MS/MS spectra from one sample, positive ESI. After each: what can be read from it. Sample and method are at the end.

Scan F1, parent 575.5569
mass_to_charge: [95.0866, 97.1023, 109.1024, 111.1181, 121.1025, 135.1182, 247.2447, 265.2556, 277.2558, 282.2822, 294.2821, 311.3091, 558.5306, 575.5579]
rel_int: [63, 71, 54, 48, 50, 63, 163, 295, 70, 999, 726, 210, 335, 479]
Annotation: Ion C37H71N2O2+, likely [M+H]+ of C37H70N2O2; structure open. Confidence 0.97. RT = 67.0 min.
Candidates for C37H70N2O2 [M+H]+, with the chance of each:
- N-[[[(E)-octadec-9-enoyl]amino]methyl]octadec-9-enamide, CCCCCCCCC=CCCCCCCCC(=O)NCNC(=O)CCCCCCCC=CCCCCCCCC (0.43)
- none of these (0.57)
Assigned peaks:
- 575.5579 precursor
- 558.5306 C37H68NO2+ (loss of NH3)
- 311.3091 C19H39N2O+
- 294.2821 C19H36NO+
- 282.2822 C18H36NO+
- 277.2558 C19H33O+
- 265.2556 C18H33O+
- 247.2447 C18H31+
- 135.1182 C10H15+
- 121.1025 C9H13+
- 111.1181 C8H15+
- 109.1024 C8H13+
- 97.1023 C7H13+
- 95.0866 C7H11+

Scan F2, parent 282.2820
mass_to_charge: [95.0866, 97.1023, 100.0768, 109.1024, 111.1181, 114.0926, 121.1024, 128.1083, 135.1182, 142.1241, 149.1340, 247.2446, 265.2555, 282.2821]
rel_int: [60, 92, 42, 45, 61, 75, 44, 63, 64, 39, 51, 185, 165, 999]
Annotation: Composition C18H36NO+; not identified further. Likely class: Fatty Acyls. Confidence 1.00. RT = 67.1 min.
Assigned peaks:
- 282.2821 precursor
- 265.2555 C18H33O+ (loss of NH3)
- 247.2446 C18H31+ (loss of H2O + NH3)
- 149.1340 C11H17+
- 142.1241 C8H16NO+
- 135.1182 C10H15+
- 128.1083 C7H14NO+
- 121.1024 C9H13+
- 114.0926 C6H12NO+
- 111.1181 C8H15+
- 109.1024 C8H13+
- 100.0768 C5H10NO+
- 97.1023 C7H13+
- 95.0866 C7H11+

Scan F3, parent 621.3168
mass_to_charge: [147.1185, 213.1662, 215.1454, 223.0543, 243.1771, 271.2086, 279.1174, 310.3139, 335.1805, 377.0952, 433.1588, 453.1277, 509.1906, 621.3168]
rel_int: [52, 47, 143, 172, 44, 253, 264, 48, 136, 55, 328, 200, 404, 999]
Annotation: Ion C33H51O7P2+, likely [M+H]+ of C33H50O7P2; structure open. Likely class: Benzene and substituted derivatives. Confidence 0.96. RT = 67.3 min.
Candidates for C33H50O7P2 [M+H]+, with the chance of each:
- CC(C)(C)c1ccc(OP2OCC3(CO2)COP(=O)(Oc2ccc(C(C)(C)C)cc2C(C)(C)C)OC3)c(C(C)(C)C)c1 (0.30)
- CC(C)(C)c1ccc(OP2(=O)OCC3(CO2)COP(=O)(c2ccc(C(C)(C)C)cc2C(C)(C)C)OC3)c(C(C)(C)C)c1 (in silico) (0.04)
- none of these (0.66)
Assigned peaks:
- 621.3168 precursor
- 509.1906 C25H35O7P2+
- 453.1277 C21H27O7P2+
- 433.1588 C19H31O7P2+
- 377.0952 C15H23O7P2+
- 271.2086 C19H27O+
- 243.1771 C17H23O+
- 223.0543 C11H12O3P+
- 215.1454 C15H19O+
- 213.1662 C16H21+
- 147.1185 C11H15+

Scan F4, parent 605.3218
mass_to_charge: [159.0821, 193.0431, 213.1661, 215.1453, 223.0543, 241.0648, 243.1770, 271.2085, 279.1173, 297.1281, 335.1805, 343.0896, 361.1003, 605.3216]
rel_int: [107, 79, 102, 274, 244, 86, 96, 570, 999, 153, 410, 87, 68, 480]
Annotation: Bis (2,4-di-tert-butylphenyl) pentaerythritol diphosphite, CC(C)(C)c1ccc(OP2OCC3(CO2)COP(Oc2ccc(C(C)(C)C)cc2C(C)(C)C)OC3)c(C(C)(C)C)c1 or a close isomer (C33H50O6P2, [M+H]+). Likely class: Benzene and substituted derivatives. Confidence 0.91. RT = 67.4 min.
Candidates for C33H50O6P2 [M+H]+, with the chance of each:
- Bis (2,4-di-tert-butylphenyl) pentaerythritol diphosphite, CC(C)(C)c1ccc(OP2OCC3(CO2)COP(Oc2ccc(C(C)(C)C)cc2C(C)(C)C)OC3)c(C(C)(C)C)c1 (0.41)
- none of these (0.59)
Assigned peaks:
- 605.3216 precursor
- 361.1003 C15H23O6P2+
- 343.0896 C15H21O5P2+
- 271.2085 C19H27O+
- 243.1770 C17H23O+
- 223.0543 C11H12O3P+
- 215.1453 C15H19O+
- 213.1661 C16H21+
- 159.0821 C11H11O+

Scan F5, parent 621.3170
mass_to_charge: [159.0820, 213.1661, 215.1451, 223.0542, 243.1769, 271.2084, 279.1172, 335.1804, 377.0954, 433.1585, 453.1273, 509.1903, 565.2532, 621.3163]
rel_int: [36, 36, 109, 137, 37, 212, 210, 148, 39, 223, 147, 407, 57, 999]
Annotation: Ion C33H51O7P2+, likely [M+H]+ of C33H50O7P2; structure open. Likely class: Benzene and substituted derivatives. Confidence 0.96. RT = 68.3 min.
Candidates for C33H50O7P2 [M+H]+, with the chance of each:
- CC(C)(C)c1ccc(OP2OCC3(CO2)COP(=O)(Oc2ccc(C(C)(C)C)cc2C(C)(C)C)OC3)c(C(C)(C)C)c1 (0.30)
- CC(C)(C)c1ccc(OP2(=O)OCC3(CO2)COP(=O)(c2ccc(C(C)(C)C)cc2C(C)(C)C)OC3)c(C(C)(C)C)c1 (in silico) (0.04)
- none of these (0.66)
Assigned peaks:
- 621.3163 precursor
- 565.2532 C29H43O7P2+ (loss of C4H8)
- 509.1903 C25H35O7P2+
- 453.1273 C21H27O7P2+
- 433.1585 C19H31O7P2+
- 377.0954 C15H23O7P2+
- 271.2084 C19H27O+
- 243.1769 C17H23O+
- 223.0542 C11H12O3P+
- 215.1451 C15H19O+
- 213.1661 C16H21+
- 159.0820 C11H11O+

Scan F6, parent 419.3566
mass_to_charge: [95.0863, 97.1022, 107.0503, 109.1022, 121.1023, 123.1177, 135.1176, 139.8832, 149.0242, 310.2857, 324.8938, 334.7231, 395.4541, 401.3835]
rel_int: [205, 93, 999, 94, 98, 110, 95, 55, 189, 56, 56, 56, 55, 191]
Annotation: Ion C27H47O3+, likely [M+H]+ of C27H46O3; structure open. Confidence 0.96. RT = 68.4 min.
Candidates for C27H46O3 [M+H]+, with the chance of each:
- octadecyl 3-(4-hydroxyphenyl)propanoate, CCCCCCCCCCCCCCCCCCOC(=O)CCc1ccc(O)cc1 (0.33)
- 21-(4-hydroxyphenyl)henicosanoic acid, O=C(O)CCCCCCCCCCCCCCCCCCCCc1ccc(O)cc1 (0.03)
- 3-(4-octadecoxyphenyl)propanoic acid, CCCCCCCCCCCCCCCCCCOc1ccc(CCC(=O)O)cc1 (0.03)
- none of these (0.61)
Assigned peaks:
- 135.1176 C10H15+
- 123.1177 C9H15+
- 121.1023 C9H13+
- 109.1022 C8H13+
- 107.0503 C7H7O+
- 97.1022 C7H13+
- 95.0863 C7H11+

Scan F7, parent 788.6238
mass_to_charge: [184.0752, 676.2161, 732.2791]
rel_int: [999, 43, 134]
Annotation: Lipid: PC 36:1 (C44H86NO8P, [M+H]+). RT = 68.6 min.
Assigned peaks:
- 184.0752 C5H15NO4P+

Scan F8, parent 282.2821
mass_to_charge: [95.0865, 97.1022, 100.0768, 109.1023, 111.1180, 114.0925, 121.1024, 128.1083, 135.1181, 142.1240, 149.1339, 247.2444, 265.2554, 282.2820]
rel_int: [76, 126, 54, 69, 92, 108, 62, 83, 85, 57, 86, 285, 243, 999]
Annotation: Composition C18H36NO+; not identified further. Likely class: Fatty Acyls. Possibly formed in the source. Confidence 1.00. RT = 69.1 min.
Assigned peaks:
- 282.2820 precursor
- 265.2554 C18H33O+ (loss of NH3)
- 247.2444 C18H31+ (loss of H2O + NH3)
- 149.1339 C11H17+
- 142.1240 C8H16NO+
- 135.1181 C10H15+
- 128.1083 C7H14NO+
- 121.1024 C9H13+
- 114.0925 C6H12NO+
- 111.1180 C8H15+
- 109.1023 C8H13+
- 100.0768 C5H10NO+
- 97.1022 C7H13+
- 95.0865 C7H11+

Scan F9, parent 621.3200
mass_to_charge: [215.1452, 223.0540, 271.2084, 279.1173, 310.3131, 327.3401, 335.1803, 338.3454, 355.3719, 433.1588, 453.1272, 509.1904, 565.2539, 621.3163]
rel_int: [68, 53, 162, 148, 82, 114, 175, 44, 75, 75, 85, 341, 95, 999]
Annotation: Ion C33H51O7P2+, likely [M+H]+ of C33H50O7P2; structure open. Likely class: Benzene and substituted derivatives. Confidence 0.93. RT = 69.3 min.
Candidates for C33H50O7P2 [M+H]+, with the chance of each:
- CC(C)(C)c1ccc(OP2OCC3(CO2)COP(=O)(Oc2ccc(C(C)(C)C)cc2C(C)(C)C)OC3)c(C(C)(C)C)c1 (0.30)
- CC(C)(C)c1ccc(OP2(=O)OCC3(CO2)COP(=O)(c2ccc(C(C)(C)C)cc2C(C)(C)C)OC3)c(C(C)(C)C)c1 (in silico) (0.04)
- none of these (0.66)
Assigned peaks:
- 621.3163 precursor
- 565.2539 C29H43O7P2+ (loss of C4H8)
- 509.1904 C25H35O7P2+
- 453.1272 C21H27O7P2+
- 433.1588 C19H31O7P2+
- 271.2084 C19H27O+
- 223.0540 C11H12O3P+
- 215.1452 C15H19O+

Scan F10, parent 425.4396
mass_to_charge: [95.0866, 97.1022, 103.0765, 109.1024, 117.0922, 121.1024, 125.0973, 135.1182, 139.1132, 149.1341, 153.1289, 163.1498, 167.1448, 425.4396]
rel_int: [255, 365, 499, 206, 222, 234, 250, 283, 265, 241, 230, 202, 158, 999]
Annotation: Composition C28H57O2+; not identified further. Confidence 0.98. RT = 69.5 min.
Assigned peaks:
- 425.4396 precursor
- 167.1448 C11H19O+
- 163.1498 C12H19+
- 153.1289 C10H17O+
- 149.1341 C11H17+
- 139.1132 C9H15O+
- 135.1182 C10H15+
- 125.0973 C8H13O+
- 121.1024 C9H13+
- 117.0922 C6H13O2+
- 109.1024 C8H13+
- 103.0765 C5H11O2+
- 97.1022 C7H13+
- 95.0866 C7H11+

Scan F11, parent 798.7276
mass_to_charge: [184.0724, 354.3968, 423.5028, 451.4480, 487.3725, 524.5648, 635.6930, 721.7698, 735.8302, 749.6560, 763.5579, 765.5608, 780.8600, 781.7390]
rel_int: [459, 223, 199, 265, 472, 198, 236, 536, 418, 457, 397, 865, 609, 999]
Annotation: Not annotated. RT = 69.8 min

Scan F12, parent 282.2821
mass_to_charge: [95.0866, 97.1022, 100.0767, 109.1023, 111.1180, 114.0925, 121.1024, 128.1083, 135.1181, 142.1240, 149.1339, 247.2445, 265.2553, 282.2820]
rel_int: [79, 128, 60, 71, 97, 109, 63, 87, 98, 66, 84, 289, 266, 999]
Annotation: Composition C18H36NO+; not identified further. Likely class: Fatty Acyls. Possibly formed in the source. Confidence 1.00. RT = 70.2 min.
Assigned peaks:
- 282.2820 precursor
- 265.2553 C18H33O+ (loss of NH3)
- 247.2445 C18H31+ (loss of H2O + NH3)
- 149.1339 C11H17+
- 142.1240 C8H16NO+
- 135.1181 C10H15+
- 128.1083 C7H14NO+
- 121.1024 C9H13+
- 114.0925 C6H12NO+
- 111.1180 C8H15+
- 109.1023 C8H13+
- 100.0767 C5H10NO+
- 97.1022 C7H13+
- 95.0866 C7H11+

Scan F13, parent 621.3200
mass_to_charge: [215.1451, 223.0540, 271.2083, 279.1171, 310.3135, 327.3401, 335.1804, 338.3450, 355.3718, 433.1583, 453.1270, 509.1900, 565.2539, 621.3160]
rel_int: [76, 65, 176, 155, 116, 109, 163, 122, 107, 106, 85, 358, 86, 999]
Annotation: Ion C33H51O7P2+, likely [M+H]+ of C33H50O7P2; structure open. Likely class: Benzene and substituted derivatives. Confidence 0.92. RT = 70.4 min.
Candidates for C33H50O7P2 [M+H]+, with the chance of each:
- CC(C)(C)c1ccc(OP2OCC3(CO2)COP(=O)(Oc2ccc(C(C)(C)C)cc2C(C)(C)C)OC3)c(C(C)(C)C)c1 (0.30)
- CC(C)(C)c1ccc(OP2(=O)OCC3(CO2)COP(=O)(c2ccc(C(C)(C)C)cc2C(C)(C)C)OC3)c(C(C)(C)C)c1 (in silico) (0.04)
- none of these (0.66)
Assigned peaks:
- 621.3160 precursor
- 565.2539 C29H43O7P2+ (loss of C4H8)
- 509.1900 C25H35O7P2+
- 453.1270 C21H27O7P2+
- 433.1583 C19H31O7P2+
- 271.2083 C19H27O+
- 223.0540 C11H12O3P+
- 215.1451 C15H19O+

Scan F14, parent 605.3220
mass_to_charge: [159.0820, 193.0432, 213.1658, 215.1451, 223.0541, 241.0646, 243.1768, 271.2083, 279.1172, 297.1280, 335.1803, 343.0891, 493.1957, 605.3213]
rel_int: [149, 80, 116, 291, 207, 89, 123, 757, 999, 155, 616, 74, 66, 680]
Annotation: Bis (2,4-di-tert-butylphenyl) pentaerythritol diphosphite, CC(C)(C)c1ccc(OP2OCC3(CO2)COP(Oc2ccc(C(C)(C)C)cc2C(C)(C)C)OC3)c(C(C)(C)C)c1 or a close isomer (C33H50O6P2, [M+H]+). Likely class: Benzene and substituted derivatives. Confidence 0.90. RT = 70.5 min.
Candidates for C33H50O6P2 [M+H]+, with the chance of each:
- Bis (2,4-di-tert-butylphenyl) pentaerythritol diphosphite, CC(C)(C)c1ccc(OP2OCC3(CO2)COP(Oc2ccc(C(C)(C)C)cc2C(C)(C)C)OC3)c(C(C)(C)C)c1 (0.38)
- none of these (0.62)
Assigned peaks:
- 605.3213 precursor
- 493.1957 C25H35O6P2+
- 343.0891 C15H21O5P2+
- 271.2083 C19H27O+
- 243.1768 C17H23O+
- 223.0541 C11H12O3P+
- 215.1451 C15H19O+
- 213.1658 C16H21+
- 159.0820 C11H11O+

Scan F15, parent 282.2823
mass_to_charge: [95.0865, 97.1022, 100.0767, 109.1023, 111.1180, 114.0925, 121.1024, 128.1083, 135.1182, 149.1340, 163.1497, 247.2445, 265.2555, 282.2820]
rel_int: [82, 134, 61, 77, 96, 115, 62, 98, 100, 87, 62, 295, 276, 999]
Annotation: Composition C18H36NO+; not identified further. Likely class: Fatty Acyls. Possibly formed in the source. Confidence 1.00. RT = 71.2 min.
Assigned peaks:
- 282.2820 precursor
- 265.2555 C18H33O+ (loss of NH3)
- 247.2445 C18H31+ (loss of H2O + NH3)
- 149.1340 C11H17+
- 135.1182 C10H15+
- 128.1083 C7H14NO+
- 121.1024 C9H13+
- 114.0925 C6H12NO+
- 111.1180 C8H15+
- 109.1023 C8H13+
- 100.0767 C5H10NO+
- 97.1022 C7H13+
- 95.0865 C7H11+

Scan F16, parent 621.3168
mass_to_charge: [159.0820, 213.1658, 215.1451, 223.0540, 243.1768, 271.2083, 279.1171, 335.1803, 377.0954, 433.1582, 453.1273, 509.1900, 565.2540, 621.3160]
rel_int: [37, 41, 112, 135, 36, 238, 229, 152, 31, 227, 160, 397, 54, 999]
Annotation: Ion C33H51O7P2+, likely [M+H]+ of C33H50O7P2; structure open. Likely class: Benzene and substituted derivatives. Confidence 0.96. RT = 71.5 min.
Candidates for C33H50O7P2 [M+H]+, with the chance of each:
- CC(C)(C)c1ccc(OP2OCC3(CO2)COP(=O)(Oc2ccc(C(C)(C)C)cc2C(C)(C)C)OC3)c(C(C)(C)C)c1 (0.30)
- CC(C)(C)c1ccc(OP2(=O)OCC3(CO2)COP(=O)(c2ccc(C(C)(C)C)cc2C(C)(C)C)OC3)c(C(C)(C)C)c1 (in silico) (0.04)
- none of these (0.66)
Assigned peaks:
- 621.3160 precursor
- 565.2540 C29H43O7P2+ (loss of C4H8)
- 509.1900 C25H35O7P2+
- 453.1273 C21H27O7P2+
- 433.1582 C19H31O7P2+
- 377.0954 C15H23O7P2+
- 271.2083 C19H27O+
- 243.1768 C17H23O+
- 223.0540 C11H12O3P+
- 215.1451 C15H19O+
- 213.1658 C16H21+
- 159.0820 C11H11O+

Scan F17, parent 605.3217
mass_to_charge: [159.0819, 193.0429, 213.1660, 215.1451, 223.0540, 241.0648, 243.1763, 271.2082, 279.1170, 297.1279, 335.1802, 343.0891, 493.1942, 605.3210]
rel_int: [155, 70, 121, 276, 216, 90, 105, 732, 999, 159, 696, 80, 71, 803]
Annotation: Bis (2,4-di-tert-butylphenyl) pentaerythritol diphosphite, CC(C)(C)c1ccc(OP2OCC3(CO2)COP(Oc2ccc(C(C)(C)C)cc2C(C)(C)C)OC3)c(C(C)(C)C)c1 or a close isomer (C33H50O6P2, [M+H]+). Likely class: Benzene and substituted derivatives. Confidence 0.90. RT = 71.6 min.
Candidates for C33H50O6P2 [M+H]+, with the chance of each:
- Bis (2,4-di-tert-butylphenyl) pentaerythritol diphosphite, CC(C)(C)c1ccc(OP2OCC3(CO2)COP(Oc2ccc(C(C)(C)C)cc2C(C)(C)C)OC3)c(C(C)(C)C)c1 (0.38)
- none of these (0.62)
Assigned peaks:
- 605.3210 precursor
- 493.1942 C25H35O6P2+
- 343.0891 C15H21O5P2+
- 271.2082 C19H27O+
- 243.1763 C17H23O+
- 223.0540 C11H12O3P+
- 215.1451 C15H19O+
- 213.1660 C16H21+
- 159.0819 C11H11O+

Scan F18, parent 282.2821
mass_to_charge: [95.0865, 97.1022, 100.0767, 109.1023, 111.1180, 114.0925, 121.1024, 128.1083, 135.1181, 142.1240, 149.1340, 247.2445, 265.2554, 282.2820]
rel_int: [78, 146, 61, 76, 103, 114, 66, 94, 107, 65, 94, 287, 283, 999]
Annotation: Composition C18H36NO+; not identified further. Likely class: Fatty Acyls. Confidence 1.00. RT = 72.2 min.
Assigned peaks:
- 282.2820 precursor
- 265.2554 C18H33O+ (loss of NH3)
- 247.2445 C18H31+ (loss of H2O + NH3)
- 149.1340 C11H17+
- 142.1240 C8H16NO+
- 135.1181 C10H15+
- 128.1083 C7H14NO+
- 121.1024 C9H13+
- 114.0925 C6H12NO+
- 111.1180 C8H15+
- 109.1023 C8H13+
- 100.0767 C5H10NO+
- 97.1022 C7H13+
- 95.0865 C7H11+

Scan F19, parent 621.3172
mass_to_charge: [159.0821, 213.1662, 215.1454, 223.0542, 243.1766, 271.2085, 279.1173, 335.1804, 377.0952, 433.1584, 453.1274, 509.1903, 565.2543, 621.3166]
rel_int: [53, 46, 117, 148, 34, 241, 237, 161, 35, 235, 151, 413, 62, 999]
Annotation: Ion C33H51O7P2+, likely [M+H]+ of C33H50O7P2; structure open. Likely class: Benzene and substituted derivatives. Confidence 0.96. RT = 72.6 min.
Candidates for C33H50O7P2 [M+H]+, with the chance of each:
- CC(C)(C)c1ccc(OP2OCC3(CO2)COP(=O)(Oc2ccc(C(C)(C)C)cc2C(C)(C)C)OC3)c(C(C)(C)C)c1 (0.30)
- CC(C)(C)c1ccc(OP2(=O)OCC3(CO2)COP(=O)(c2ccc(C(C)(C)C)cc2C(C)(C)C)OC3)c(C(C)(C)C)c1 (in silico) (0.04)
- none of these (0.66)
Assigned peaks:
- 621.3166 precursor
- 565.2543 C29H43O7P2+ (loss of C4H8)
- 509.1903 C25H35O7P2+
- 453.1274 C21H27O7P2+
- 433.1584 C19H31O7P2+
- 377.0952 C15H23O7P2+
- 271.2085 C19H27O+
- 243.1766 C17H23O+
- 223.0542 C11H12O3P+
- 215.1454 C15H19O+
- 213.1662 C16H21+
- 159.0821 C11H11O+

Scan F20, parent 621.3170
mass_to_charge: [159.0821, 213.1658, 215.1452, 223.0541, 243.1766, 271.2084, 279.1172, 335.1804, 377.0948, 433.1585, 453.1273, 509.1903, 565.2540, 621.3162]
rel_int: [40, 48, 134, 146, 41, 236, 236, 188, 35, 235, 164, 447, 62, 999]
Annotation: Ion C33H51O7P2+, likely [M+H]+ of C33H50O7P2; structure open. Likely class: Benzene and substituted derivatives. Confidence 0.96. RT = 73.7 min.
Candidates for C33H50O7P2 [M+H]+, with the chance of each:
- CC(C)(C)c1ccc(OP2OCC3(CO2)COP(=O)(Oc2ccc(C(C)(C)C)cc2C(C)(C)C)OC3)c(C(C)(C)C)c1 (0.30)
- CC(C)(C)c1ccc(OP2(=O)OCC3(CO2)COP(=O)(c2ccc(C(C)(C)C)cc2C(C)(C)C)OC3)c(C(C)(C)C)c1 (in silico) (0.04)
- none of these (0.66)
Assigned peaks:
- 621.3162 precursor
- 565.2540 C29H43O7P2+ (loss of C4H8)
- 509.1903 C25H35O7P2+
- 453.1273 C21H27O7P2+
- 433.1585 C19H31O7P2+
- 377.0948 C15H23O7P2+
- 271.2084 C19H27O+
- 243.1766 C17H23O+
- 223.0541 C11H12O3P+
- 215.1452 C15H19O+
- 213.1658 C16H21+
- 159.0821 C11H11O+

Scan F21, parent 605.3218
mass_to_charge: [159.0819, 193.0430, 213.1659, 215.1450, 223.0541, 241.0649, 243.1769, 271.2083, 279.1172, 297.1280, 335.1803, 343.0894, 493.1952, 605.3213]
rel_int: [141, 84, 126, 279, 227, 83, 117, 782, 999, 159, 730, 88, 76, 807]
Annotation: Bis (2,4-di-tert-butylphenyl) pentaerythritol diphosphite, CC(C)(C)c1ccc(OP2OCC3(CO2)COP(Oc2ccc(C(C)(C)C)cc2C(C)(C)C)OC3)c(C(C)(C)C)c1 or a close isomer (C33H50O6P2, [M+H]+). Likely class: Benzene and substituted derivatives. Confidence 0.91. RT = 73.7 min.
Candidates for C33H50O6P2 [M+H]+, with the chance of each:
- Bis (2,4-di-tert-butylphenyl) pentaerythritol diphosphite, CC(C)(C)c1ccc(OP2OCC3(CO2)COP(Oc2ccc(C(C)(C)C)cc2C(C)(C)C)OC3)c(C(C)(C)C)c1 (0.39)
- none of these (0.61)
Assigned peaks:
- 605.3213 precursor
- 493.1952 C25H35O6P2+
- 343.0894 C15H21O5P2+
- 271.2083 C19H27O+
- 243.1769 C17H23O+
- 223.0541 C11H12O3P+
- 215.1450 C15H19O+
- 213.1659 C16H21+
- 159.0819 C11H11O+

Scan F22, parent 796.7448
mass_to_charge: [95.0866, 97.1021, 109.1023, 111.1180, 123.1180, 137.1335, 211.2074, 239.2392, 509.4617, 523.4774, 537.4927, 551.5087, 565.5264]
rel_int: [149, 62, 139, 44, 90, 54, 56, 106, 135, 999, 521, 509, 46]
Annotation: [M+NH4]+ of TG 46:0, C49H94O6 (rule-based lipid annotation). RT = 74.1 min.
Assigned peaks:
- 565.5264 C36H69O4+
- 551.5087 C35H67O4+
- 537.4927 C34H65O4+
- 523.4774 C33H63O4+
- 509.4617 C32H61O4+
- 239.2392 C16H31O+
- 211.2074 C14H27O+
- 137.1335 C10H17+
- 123.1180 C9H15+
- 111.1180 C8H15+
- 109.1023 C8H13+
- 97.1021 C7H13+
- 95.0866 C7H11+

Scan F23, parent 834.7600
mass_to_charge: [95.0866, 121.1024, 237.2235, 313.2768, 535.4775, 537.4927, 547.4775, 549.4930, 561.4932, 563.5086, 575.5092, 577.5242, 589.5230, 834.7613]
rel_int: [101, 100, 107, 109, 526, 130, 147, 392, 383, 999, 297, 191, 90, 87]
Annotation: Lipid: TG 49:2 (C52H96O6, [M+NH4]+). RT = 74.1 min.
Assigned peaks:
- 834.7613 precursor
- 589.5230 C38H69O4+
- 577.5242 C37H69O4+
- 575.5092 C37H67O4+
- 563.5086 C36H67O4+
- 561.4932 C36H65O4+
- 549.4930 C35H65O4+
- 547.4775 C35H63O4+
- 537.4927 C34H65O4+
- 535.4775 C34H63O4+
- 313.2768 C19H37O3+
- 237.2235 C16H29O+
- 121.1024 C9H13+
- 95.0866 C7H11+

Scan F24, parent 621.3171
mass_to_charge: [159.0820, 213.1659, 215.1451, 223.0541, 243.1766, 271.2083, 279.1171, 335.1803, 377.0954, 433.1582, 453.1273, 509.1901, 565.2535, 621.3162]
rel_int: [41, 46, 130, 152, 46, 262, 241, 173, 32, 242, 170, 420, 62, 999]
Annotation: Ion C33H51O7P2+, likely [M+H]+ of C33H50O7P2; structure open. Likely class: Benzene and substituted derivatives. Confidence 0.96. RT = 74.7 min.
Candidates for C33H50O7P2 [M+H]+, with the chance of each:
- CC(C)(C)c1ccc(OP2OCC3(CO2)COP(=O)(Oc2ccc(C(C)(C)C)cc2C(C)(C)C)OC3)c(C(C)(C)C)c1 (0.30)
- CC(C)(C)c1ccc(OP2(=O)OCC3(CO2)COP(=O)(c2ccc(C(C)(C)C)cc2C(C)(C)C)OC3)c(C(C)(C)C)c1 (in silico) (0.04)
- none of these (0.66)
Assigned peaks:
- 621.3162 precursor
- 565.2535 C29H43O7P2+ (loss of C4H8)
- 509.1901 C25H35O7P2+
- 453.1273 C21H27O7P2+
- 433.1582 C19H31O7P2+
- 377.0954 C15H23O7P2+
- 271.2083 C19H27O+
- 243.1766 C17H23O+
- 223.0541 C11H12O3P+
- 215.1451 C15H19O+
- 213.1659 C16H21+
- 159.0820 C11H11O+

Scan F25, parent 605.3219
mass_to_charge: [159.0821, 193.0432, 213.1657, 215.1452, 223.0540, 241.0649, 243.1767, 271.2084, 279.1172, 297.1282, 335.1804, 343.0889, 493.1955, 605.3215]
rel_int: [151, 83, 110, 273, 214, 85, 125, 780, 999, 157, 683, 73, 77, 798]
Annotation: Bis (2,4-di-tert-butylphenyl) pentaerythritol diphosphite, CC(C)(C)c1ccc(OP2OCC3(CO2)COP(Oc2ccc(C(C)(C)C)cc2C(C)(C)C)OC3)c(C(C)(C)C)c1 or a close isomer (C33H50O6P2, [M+H]+). Likely class: Benzene and substituted derivatives. Confidence 0.91. RT = 74.7 min.
Candidates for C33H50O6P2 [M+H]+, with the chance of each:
- Bis (2,4-di-tert-butylphenyl) pentaerythritol diphosphite, CC(C)(C)c1ccc(OP2OCC3(CO2)COP(Oc2ccc(C(C)(C)C)cc2C(C)(C)C)OC3)c(C(C)(C)C)c1 (0.38)
- none of these (0.62)
Assigned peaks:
- 605.3215 precursor
- 493.1955 C25H35O6P2+
- 343.0889 C15H21O5P2+
- 271.2084 C19H27O+
- 243.1767 C17H23O+
- 223.0540 C11H12O3P+
- 215.1452 C15H19O+
- 213.1657 C16H21+
- 159.0821 C11H11O+

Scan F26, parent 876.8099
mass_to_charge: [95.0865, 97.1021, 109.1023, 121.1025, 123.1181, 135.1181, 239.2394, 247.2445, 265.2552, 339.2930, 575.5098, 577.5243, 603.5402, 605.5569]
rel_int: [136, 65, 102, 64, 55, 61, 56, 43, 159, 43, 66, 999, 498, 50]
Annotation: Lipid: TG 52:2 (C55H102O6, [M+NH4]+). RT = 74.8 min.
Assigned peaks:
- 605.5569 C39H73O4+
- 603.5402 C39H71O4+
- 577.5243 C37H69O4+
- 575.5098 C37H67O4+
- 339.2930 C21H39O3+
- 265.2552 C18H33O+
- 247.2445 C18H31+
- 239.2394 C16H31O+
- 135.1181 C10H15+
- 123.1181 C9H15+
- 121.1025 C9H13+
- 109.1023 C8H13+
- 97.1021 C7H13+
- 95.0865 C7H11+

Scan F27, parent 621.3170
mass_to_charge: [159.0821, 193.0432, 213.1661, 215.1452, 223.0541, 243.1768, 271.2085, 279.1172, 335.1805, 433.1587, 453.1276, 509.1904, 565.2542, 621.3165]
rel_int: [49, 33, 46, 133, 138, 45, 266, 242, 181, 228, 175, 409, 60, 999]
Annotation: Ion C33H51O7P2+, likely [M+H]+ of C33H50O7P2; structure open. Likely class: Benzene and substituted derivatives. Confidence 0.96. RT = 75.8 min.
Candidates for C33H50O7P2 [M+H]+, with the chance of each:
- CC(C)(C)c1ccc(OP2OCC3(CO2)COP(=O)(Oc2ccc(C(C)(C)C)cc2C(C)(C)C)OC3)c(C(C)(C)C)c1 (0.30)
- CC(C)(C)c1ccc(OP2(=O)OCC3(CO2)COP(=O)(c2ccc(C(C)(C)C)cc2C(C)(C)C)OC3)c(C(C)(C)C)c1 (in silico) (0.04)
- none of these (0.66)
Assigned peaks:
- 621.3165 precursor
- 565.2542 C29H43O7P2+ (loss of C4H8)
- 509.1904 C25H35O7P2+
- 453.1276 C21H27O7P2+
- 433.1587 C19H31O7P2+
- 271.2085 C19H27O+
- 243.1768 C17H23O+
- 223.0541 C11H12O3P+
- 215.1452 C15H19O+
- 213.1661 C16H21+
- 159.0821 C11H11O+

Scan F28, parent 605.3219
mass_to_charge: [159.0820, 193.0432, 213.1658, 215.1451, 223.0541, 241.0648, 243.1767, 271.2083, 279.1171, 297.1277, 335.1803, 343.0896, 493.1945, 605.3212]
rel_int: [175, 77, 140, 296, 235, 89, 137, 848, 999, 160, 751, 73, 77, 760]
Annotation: Bis (2,4-di-tert-butylphenyl) pentaerythritol diphosphite, CC(C)(C)c1ccc(OP2OCC3(CO2)COP(Oc2ccc(C(C)(C)C)cc2C(C)(C)C)OC3)c(C(C)(C)C)c1 or a close isomer (C33H50O6P2, [M+H]+). Likely class: Benzene and substituted derivatives. Confidence 0.91. RT = 75.8 min.
Candidates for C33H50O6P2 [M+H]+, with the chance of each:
- Bis (2,4-di-tert-butylphenyl) pentaerythritol diphosphite, CC(C)(C)c1ccc(OP2OCC3(CO2)COP(Oc2ccc(C(C)(C)C)cc2C(C)(C)C)OC3)c(C(C)(C)C)c1 (0.38)
- none of these (0.62)
Assigned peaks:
- 605.3212 precursor
- 493.1945 C25H35O6P2+
- 343.0896 C15H21O5P2+
- 271.2083 C19H27O+
- 243.1767 C17H23O+
- 223.0541 C11H12O3P+
- 215.1451 C15H19O+
- 213.1658 C16H21+
- 159.0820 C11H11O+

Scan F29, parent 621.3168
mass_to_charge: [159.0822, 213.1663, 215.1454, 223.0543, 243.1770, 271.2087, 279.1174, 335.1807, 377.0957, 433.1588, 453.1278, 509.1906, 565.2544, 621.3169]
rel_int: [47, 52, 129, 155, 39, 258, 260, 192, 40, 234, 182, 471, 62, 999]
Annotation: Ion C33H51O7P2+, likely [M+H]+ of C33H50O7P2; structure open. Likely class: Benzene and substituted derivatives. Confidence 0.96. RT = 76.9 min.
Candidates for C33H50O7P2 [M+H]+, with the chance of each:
- CC(C)(C)c1ccc(OP2OCC3(CO2)COP(=O)(Oc2ccc(C(C)(C)C)cc2C(C)(C)C)OC3)c(C(C)(C)C)c1 (0.30)
- CC(C)(C)c1ccc(OP2(=O)OCC3(CO2)COP(=O)(c2ccc(C(C)(C)C)cc2C(C)(C)C)OC3)c(C(C)(C)C)c1 (in silico) (0.04)
- none of these (0.66)
Assigned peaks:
- 621.3169 precursor
- 565.2544 C29H43O7P2+ (loss of C4H8)
- 509.1906 C25H35O7P2+
- 453.1278 C21H27O7P2+
- 433.1588 C19H31O7P2+
- 377.0957 C15H23O7P2+
- 271.2087 C19H27O+
- 243.1770 C17H23O+
- 223.0543 C11H12O3P+
- 215.1454 C15H19O+
- 213.1663 C16H21+
- 159.0822 C11H11O+

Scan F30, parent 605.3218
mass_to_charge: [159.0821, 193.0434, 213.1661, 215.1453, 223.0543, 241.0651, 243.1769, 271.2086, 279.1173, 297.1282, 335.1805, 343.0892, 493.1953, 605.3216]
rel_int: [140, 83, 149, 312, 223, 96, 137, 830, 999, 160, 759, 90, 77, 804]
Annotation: Bis (2,4-di-tert-butylphenyl) pentaerythritol diphosphite, CC(C)(C)c1ccc(OP2OCC3(CO2)COP(Oc2ccc(C(C)(C)C)cc2C(C)(C)C)OC3)c(C(C)(C)C)c1 or a close isomer (C33H50O6P2, [M+H]+). Likely class: Benzene and substituted derivatives. Confidence 0.91. RT = 76.9 min.
Candidates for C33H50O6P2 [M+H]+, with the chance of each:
- Bis (2,4-di-tert-butylphenyl) pentaerythritol diphosphite, CC(C)(C)c1ccc(OP2OCC3(CO2)COP(Oc2ccc(C(C)(C)C)cc2C(C)(C)C)OC3)c(C(C)(C)C)c1 (0.39)
- none of these (0.61)
Assigned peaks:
- 605.3216 precursor
- 493.1953 C25H35O6P2+
- 343.0892 C15H21O5P2+
- 271.2086 C19H27O+
- 243.1769 C17H23O+
- 223.0543 C11H12O3P+
- 215.1453 C15H19O+
- 213.1661 C16H21+
- 159.0821 C11H11O+

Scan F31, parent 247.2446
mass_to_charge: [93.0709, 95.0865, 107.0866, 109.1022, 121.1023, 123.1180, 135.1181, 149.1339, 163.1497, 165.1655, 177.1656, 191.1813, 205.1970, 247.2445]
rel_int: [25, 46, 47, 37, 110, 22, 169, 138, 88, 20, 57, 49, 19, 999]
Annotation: Composition C18H31+; not identified further. Confidence 1.00. RT = 77.6 min.
Assigned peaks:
- 247.2445 precursor
- 205.1970 C15H25+ (loss of C3H6)
- 191.1813 C14H23+ (loss of C4H8)
- 177.1656 C13H21+ (loss of C5H10)
- 165.1655 C12H21+ (loss of C6H10)
- 163.1497 C12H19+ (loss of C6H12)
- 149.1339 C11H17+ (loss of C7H14)
- 135.1181 C10H15+
- 123.1180 C9H15+
- 121.1023 C9H13+
- 109.1022 C8H13+
- 107.0866 C8H11+
- 95.0865 C7H11+
- 93.0709 C7H9+

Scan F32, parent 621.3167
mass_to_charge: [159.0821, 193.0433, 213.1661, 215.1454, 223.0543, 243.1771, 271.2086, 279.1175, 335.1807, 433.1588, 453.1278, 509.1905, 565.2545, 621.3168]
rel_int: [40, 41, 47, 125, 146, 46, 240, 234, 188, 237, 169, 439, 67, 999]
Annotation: Ion C33H51O7P2+, likely [M+H]+ of C33H50O7P2; structure open. Likely class: Benzene and substituted derivatives. Confidence 0.96. RT = 78.0 min.
Candidates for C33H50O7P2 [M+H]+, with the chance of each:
- CC(C)(C)c1ccc(OP2OCC3(CO2)COP(=O)(Oc2ccc(C(C)(C)C)cc2C(C)(C)C)OC3)c(C(C)(C)C)c1 (0.30)
- CC(C)(C)c1ccc(OP2(=O)OCC3(CO2)COP(=O)(c2ccc(C(C)(C)C)cc2C(C)(C)C)OC3)c(C(C)(C)C)c1 (in silico) (0.04)
- none of these (0.66)
Assigned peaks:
- 621.3168 precursor
- 565.2545 C29H43O7P2+ (loss of C4H8)
- 509.1905 C25H35O7P2+
- 453.1278 C21H27O7P2+
- 433.1588 C19H31O7P2+
- 271.2086 C19H27O+
- 243.1771 C17H23O+
- 223.0543 C11H12O3P+
- 215.1454 C15H19O+
- 213.1661 C16H21+
- 159.0821 C11H11O+

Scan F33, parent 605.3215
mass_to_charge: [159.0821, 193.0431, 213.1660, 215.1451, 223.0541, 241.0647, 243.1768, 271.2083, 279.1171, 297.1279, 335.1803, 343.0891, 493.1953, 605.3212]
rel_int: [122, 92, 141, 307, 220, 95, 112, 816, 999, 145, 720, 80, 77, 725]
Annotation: [M+H]+ of Bis (2,4-di-tert-butylphenyl) pentaerythritol diphosphite (C33H50O6P2); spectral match. CC(C)(C)c1ccc(OP2OCC3(CO2)COP(Oc2ccc(C(C)(C)C)cc2C(C)(C)C)OC3)c(C(C)(C)C)c1. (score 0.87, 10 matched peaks). RT = 78.0 min.
Assigned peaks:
- 605.3212 precursor
- 271.2083 C19H27O+
- 243.1768 C17H23O+
- 223.0541 C11H12O3P+
- 215.1451 C15H19O+
- 213.1660 C16H21+
- 159.0821 C11H11O+

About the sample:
Source: Mus musculus
MS platform: LTQ Orbitrap Velos
Study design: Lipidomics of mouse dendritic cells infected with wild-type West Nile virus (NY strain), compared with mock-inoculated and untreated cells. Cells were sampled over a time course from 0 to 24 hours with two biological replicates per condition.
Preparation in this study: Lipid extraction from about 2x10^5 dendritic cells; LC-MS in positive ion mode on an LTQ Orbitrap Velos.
Time: 0 h
Treatment: untreated
Method: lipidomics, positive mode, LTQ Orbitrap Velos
Material: dendritic cells
Dataset: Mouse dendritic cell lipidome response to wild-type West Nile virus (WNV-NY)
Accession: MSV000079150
